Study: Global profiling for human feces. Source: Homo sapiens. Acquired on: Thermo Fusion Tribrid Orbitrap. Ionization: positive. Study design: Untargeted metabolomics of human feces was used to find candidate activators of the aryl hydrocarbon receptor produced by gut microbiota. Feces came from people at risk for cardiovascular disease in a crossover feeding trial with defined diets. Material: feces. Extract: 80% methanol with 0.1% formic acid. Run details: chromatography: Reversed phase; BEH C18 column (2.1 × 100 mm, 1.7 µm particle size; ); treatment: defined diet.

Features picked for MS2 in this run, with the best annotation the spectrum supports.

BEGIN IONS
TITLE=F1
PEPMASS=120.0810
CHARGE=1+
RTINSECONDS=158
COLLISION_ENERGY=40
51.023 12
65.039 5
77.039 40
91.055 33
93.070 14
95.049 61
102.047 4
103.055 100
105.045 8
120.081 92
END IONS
Composition C8H10N+; not identified further. May be an in-source fragment.
Peak assignments: 51.023 C4H3+ loss of C4H7N; 65.039 C5H5+ loss of C3H5N; 77.039 C6H5+ loss of C2H5N; 91.055 C7H7+ loss of CH3N; 93.070 C7H9+ loss of HCN; 103.055 C8H7+ loss of NH3; 120.081 C8H10N+ (precursor)

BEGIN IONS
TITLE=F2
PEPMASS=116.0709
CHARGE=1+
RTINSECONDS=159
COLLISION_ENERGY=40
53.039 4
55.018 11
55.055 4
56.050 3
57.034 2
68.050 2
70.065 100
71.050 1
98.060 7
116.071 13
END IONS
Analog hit: 5-aminolevulinic acid | NCC(=O)CCC(=O)O | [M+H]+ | delta -15.9949 | -O. Ion C5H10NO2+, neutral C5H9NO2. Most simply one oxygen fewer (a deoxy form), position undetermined. Treat the relationship as a lead only.
Peak assignments: 53.039 C4H5+ loss of CH5NO2; 55.018 C3H3O+ loss of C2H7NO; 55.055 C4H7+ loss of CH3NO2; 56.050 C3H6N+ loss of C2H4O2; 57.034 C3H5O+ loss of C2H5NO; 68.050 C4H6N+ loss of CH4O2; 70.065 C4H8N+ loss of CH2O2; 71.050 C4H7O+ loss of CH3NO; 98.060 C5H8NO+ loss of H2O; 116.071 C5H10NO2+ (precursor)

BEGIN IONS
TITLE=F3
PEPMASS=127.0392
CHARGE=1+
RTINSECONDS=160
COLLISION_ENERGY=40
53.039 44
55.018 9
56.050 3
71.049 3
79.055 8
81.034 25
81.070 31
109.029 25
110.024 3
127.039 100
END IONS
Composition C6H7O3+; not identified further.
Peak assignments: 53.039 C4H5+ loss of C2H2O3; 55.018 C3H3O+ loss of C3H4O2; 71.049 C4H7O+ loss of C2O2; 81.034 C5H5O+ loss of CH2O2; 109.029 C6H5O2+ loss of H2O; 127.039 C6H7O3+ (precursor)

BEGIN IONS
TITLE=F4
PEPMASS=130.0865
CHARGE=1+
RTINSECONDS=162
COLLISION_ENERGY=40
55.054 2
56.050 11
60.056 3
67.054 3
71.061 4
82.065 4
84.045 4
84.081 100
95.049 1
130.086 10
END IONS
Ion C6H12NO2+, likely [M+H]+ of C6H11NO2; structure open.
Chance of each structure for C6H11NO2 [M+H]+: 38% Pipecolic acid, O=C(O)C1CCCCN1; 4% cycloleucine, NC1(C(=O)O)CCCC1; 4% N-Methyl-L-proline, CN1CCCC1C(=O)O; 54% other
Peak assignments: 56.050 C3H6N+ loss of C3H6O2; 84.081 C5H10N+ loss of CH2O2; 130.086 C6H12NO2+ (precursor)

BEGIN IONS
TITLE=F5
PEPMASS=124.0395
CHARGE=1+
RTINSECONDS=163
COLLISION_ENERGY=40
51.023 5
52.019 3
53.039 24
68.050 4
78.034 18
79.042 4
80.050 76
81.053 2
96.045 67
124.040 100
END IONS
nicotinic acid, C6H5NO2, [M+H]+, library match (level 2). SMILES O=C(O)c1cccnc1 Ambiguous: Isonicotinic acid (O=C(O)c1ccncc1) fits too.
Peak assignments: 52.019 C3H2N+ loss of C3H4O2; 53.039 C4H5+ loss of C2HNO2; 68.050 C4H6N+ loss of C2O2; 78.034 C5H4N+ loss of CH2O2; 80.050 C5H6N+ loss of CO2; 96.045 C5H6NO+ loss of CO; 124.040 C6H6NO2+ (precursor)

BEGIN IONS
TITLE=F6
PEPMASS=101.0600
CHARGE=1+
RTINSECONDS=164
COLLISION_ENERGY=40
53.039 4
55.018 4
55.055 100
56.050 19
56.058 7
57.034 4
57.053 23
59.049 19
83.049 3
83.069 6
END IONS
Ion C5H9O2+, likely [M+H]+ of C5H8O2; structure open.
Chance of each structure for C5H8O2 [M+H]+: 22% 5-valerolactone, O=C1CCCCO1; 5% Gamma-Valerolactone, CC1CCC(=O)O1; 73% other
Peak assignments: 53.039 C4H5+ loss of CH4O2; 55.055 C4H7+ loss of CH2O2; 59.049 C3H7O+ loss of C2H2O

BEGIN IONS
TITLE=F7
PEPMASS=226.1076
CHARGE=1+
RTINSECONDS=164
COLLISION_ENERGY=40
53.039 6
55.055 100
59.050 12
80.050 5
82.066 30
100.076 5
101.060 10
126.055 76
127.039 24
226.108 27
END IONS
Composition C11H16NO4+; not identified further.
Peak assignments: 53.039 C4H5+ loss of C7H11NO4; 55.055 C4H7+ loss of C7H9NO4; 59.050 C3H7O+ loss of C8H9NO3; 80.050 C5H6N+ loss of C6H10O4; 82.066 C5H8N+ loss of C6H8O4; 100.076 C5H10NO+ loss of C6H6O3; 101.060 C5H9O2+ loss of C6H7NO2; 126.055 C6H8NO2+ loss of C5H8O2; 127.039 C6H7O3+ loss of C5H9NO; 226.108 C11H16NO4+ (precursor)

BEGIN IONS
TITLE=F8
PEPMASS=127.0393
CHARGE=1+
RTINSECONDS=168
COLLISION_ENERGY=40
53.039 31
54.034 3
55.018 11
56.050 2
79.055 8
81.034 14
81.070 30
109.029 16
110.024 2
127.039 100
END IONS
Composition C6H7O3+; not identified further.
Peak assignments: 53.039 C4H5+ loss of C2H2O3; 55.018 C3H3O+ loss of C3H4O2; 81.034 C5H5O+ loss of CH2O2; 109.029 C6H5O2+ loss of H2O; 127.039 C6H7O3+ (precursor)

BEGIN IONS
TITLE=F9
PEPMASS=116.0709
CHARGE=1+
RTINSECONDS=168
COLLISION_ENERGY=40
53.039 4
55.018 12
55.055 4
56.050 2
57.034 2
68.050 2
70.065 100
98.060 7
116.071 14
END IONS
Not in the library, but it fragments like 5-aminolevulinic acid (NCC(=O)CCC(=O)O) offset by -15.9949 = -O. So [M+H]+ of C5H9NO2. Likely change: one oxygen fewer (a deoxy form). The scaffold is a hypothesis.
Peak assignments: 53.039 C4H5+ loss of CH5NO2; 55.018 C3H3O+ loss of C2H7NO; 55.055 C4H7+ loss of CH3NO2; 56.050 C3H6N+ loss of C2H4O2; 57.034 C3H5O+ loss of C2H5NO; 68.050 C4H6N+ loss of CH4O2; 70.065 C4H8N+ loss of CH2O2; 98.060 C5H8NO+ loss of H2O; 116.071 C5H10NO2+ (precursor)

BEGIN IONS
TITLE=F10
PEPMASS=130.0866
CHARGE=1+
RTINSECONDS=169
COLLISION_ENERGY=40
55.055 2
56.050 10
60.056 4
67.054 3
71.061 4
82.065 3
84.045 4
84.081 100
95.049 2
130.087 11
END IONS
Ion C6H12NO2+, likely [M+H]+ of C6H11NO2; structure open.
Chance of each structure for C6H11NO2 [M+H]+: 38% Pipecolic acid, O=C(O)C1CCCCN1; 4% cycloleucine, NC1(C(=O)O)CCCC1; 4% N-Methyl-L-proline, CN1CCCC1C(=O)O; 54% other
Peak assignments: 56.050 C3H6N+ loss of C3H6O2; 84.045 C4H6NO+ loss of C2H6O; 84.081 C5H10N+ loss of CH2O2; 130.087 C6H12NO2+ (precursor)

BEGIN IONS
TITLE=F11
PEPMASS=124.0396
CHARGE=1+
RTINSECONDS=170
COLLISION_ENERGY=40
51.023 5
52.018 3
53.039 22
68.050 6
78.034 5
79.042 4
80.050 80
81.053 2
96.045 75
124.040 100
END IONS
C6H5NO2, seen as [M+H]+. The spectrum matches nicotinic acid, O=C(O)c1cccnc1 (MSI level 2). Could also be Isonicotinic acid (O=C(O)c1ccncc1).
Peak assignments: 52.018 C3H2N+ loss of C3H4O2; 53.039 C4H5+ loss of C2HNO2; 68.050 C4H6N+ loss of C2O2; 78.034 C5H4N+ loss of CH2O2; 80.050 C5H6N+ loss of CO2; 96.045 C5H6NO+ loss of CO; 124.040 C6H6NO2+ (precursor)

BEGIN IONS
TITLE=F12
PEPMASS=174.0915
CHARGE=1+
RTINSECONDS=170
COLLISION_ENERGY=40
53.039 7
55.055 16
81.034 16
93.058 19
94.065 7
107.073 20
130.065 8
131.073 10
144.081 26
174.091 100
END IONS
Composition C11H12NO+; not identified further.
Peak assignments: 53.039 C4H5+ loss of C7H7NO; 55.055 C4H7+ loss of C7H5NO; 81.034 C5H5O+ loss of C6H7N; 93.058 C6H7N+•; 94.065 C6H8N+ loss of C5H4O; 107.073 C7H9N+•; 130.065 C9H8N+ loss of C2H4O; 131.073 C9H9N+•; 144.081 C10H10N+ loss of CH2O; 174.091 C11H12NO+ (precursor)
